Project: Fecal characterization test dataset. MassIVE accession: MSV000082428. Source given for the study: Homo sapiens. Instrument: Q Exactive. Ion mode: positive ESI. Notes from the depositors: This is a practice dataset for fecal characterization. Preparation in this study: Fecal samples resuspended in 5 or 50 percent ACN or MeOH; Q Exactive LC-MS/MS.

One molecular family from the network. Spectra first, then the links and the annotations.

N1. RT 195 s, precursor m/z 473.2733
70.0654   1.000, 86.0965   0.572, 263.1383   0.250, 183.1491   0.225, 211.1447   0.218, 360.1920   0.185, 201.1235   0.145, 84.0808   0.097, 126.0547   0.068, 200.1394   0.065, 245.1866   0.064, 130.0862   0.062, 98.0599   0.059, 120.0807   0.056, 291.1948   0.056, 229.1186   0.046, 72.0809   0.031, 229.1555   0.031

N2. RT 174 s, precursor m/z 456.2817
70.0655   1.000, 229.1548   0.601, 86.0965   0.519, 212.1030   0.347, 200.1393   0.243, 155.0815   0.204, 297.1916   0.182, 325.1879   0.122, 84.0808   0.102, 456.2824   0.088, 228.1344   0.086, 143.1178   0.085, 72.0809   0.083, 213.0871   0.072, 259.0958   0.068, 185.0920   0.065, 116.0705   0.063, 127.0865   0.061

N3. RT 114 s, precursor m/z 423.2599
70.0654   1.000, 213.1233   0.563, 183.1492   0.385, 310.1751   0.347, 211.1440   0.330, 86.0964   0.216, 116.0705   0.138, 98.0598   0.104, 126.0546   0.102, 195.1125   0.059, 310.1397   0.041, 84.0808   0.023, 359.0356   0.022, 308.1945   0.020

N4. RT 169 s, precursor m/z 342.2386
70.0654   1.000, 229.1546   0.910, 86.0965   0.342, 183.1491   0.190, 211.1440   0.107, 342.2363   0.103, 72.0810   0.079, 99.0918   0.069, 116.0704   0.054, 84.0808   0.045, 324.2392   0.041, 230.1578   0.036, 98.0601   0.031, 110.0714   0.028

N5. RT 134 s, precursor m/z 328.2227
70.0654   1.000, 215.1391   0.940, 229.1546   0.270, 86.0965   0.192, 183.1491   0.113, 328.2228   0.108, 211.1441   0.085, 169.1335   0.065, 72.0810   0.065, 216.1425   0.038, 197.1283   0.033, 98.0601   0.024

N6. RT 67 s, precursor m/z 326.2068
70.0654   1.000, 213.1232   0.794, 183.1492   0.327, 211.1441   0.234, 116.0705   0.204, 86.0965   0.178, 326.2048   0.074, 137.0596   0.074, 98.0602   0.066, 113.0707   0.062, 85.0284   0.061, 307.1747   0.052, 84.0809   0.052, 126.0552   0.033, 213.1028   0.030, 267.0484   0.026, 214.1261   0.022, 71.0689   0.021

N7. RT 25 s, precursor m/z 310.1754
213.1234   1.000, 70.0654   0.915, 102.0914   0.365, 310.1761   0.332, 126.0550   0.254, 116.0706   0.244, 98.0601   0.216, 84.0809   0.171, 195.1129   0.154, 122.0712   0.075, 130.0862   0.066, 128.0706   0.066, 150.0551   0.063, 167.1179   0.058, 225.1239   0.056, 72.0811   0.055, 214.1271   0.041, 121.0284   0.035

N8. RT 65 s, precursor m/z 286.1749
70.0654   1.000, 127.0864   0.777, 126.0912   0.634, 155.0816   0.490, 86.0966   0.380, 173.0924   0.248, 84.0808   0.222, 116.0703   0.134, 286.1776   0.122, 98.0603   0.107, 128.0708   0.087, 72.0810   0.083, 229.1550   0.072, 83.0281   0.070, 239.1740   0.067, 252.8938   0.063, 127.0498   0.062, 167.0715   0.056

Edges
N4 vs N6: delta m/z 16.0318, +CH4
N4 vs N5: delta m/z 14.0159, +CH2
N2 vs N4: delta m/z 114.0431, +C4H6N2O2
N4 vs N8: delta m/z 56.0637, +C4H8
N3 vs N6: delta m/z 97.0530, +C5H7NO
N1 vs N6: delta m/z 147.0665, +C9H9NO
N6 vs N7: delta m/z 16.0314, +CH4

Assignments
N4: [M+H]+ of diprotin A (C17H31N3O4); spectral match. C(C)C(C)C(N)C(=O)N1CCCC1C(=O)NC(C(=O)O)C(C)CC Regioisomers cannot be ruled out by MS2. (Organic acids and derivatives / Carboxylic acids and derivatives)
N6: Level 3: related to the [M+H]+ ion of diprotin A, CCC(C)C(N)C(=O)N1CCCC1C(=O)NC(C(=O)O)C(C)CC, with -CH4 (-16.0313 Da). (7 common, 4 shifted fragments) That gives C16H27N3O4 ([M+H]+). The scaffold is a hypothesis.
N5: N4 -CH2, so C16H29N3O4 as [M+H]+; structure inferred from the neighbour only. Probably one CH2 fewer (demethylated form or lower homolog); the site is not known.
N2: C21H38N5O6+; most likely C21H37N5O6 as [M+H]+. No structure assigned. Likely class: Polypeptides. (p = 0.96)
N8: Assigned ions: 127.0864 C6H11N2O+, 126.0912 C7H12NO+, 70.0654 C4H8N+. C13H24N3O4+; most likely C13H23N3O4 as [M+H]+. No structure assigned. (p = 0.85)
N3: C21H35N4O5+; most likely C21H34N4O5 as [M+H]+. No structure assigned.
N1: C25H37N4O5+; most likely C25H36N4O5 as [M+H]+. No structure assigned. Likely class: Polypeptides.
N7: analog of N6 with -CH4: C15H23N3O4 as [M+H]+ (level 3).
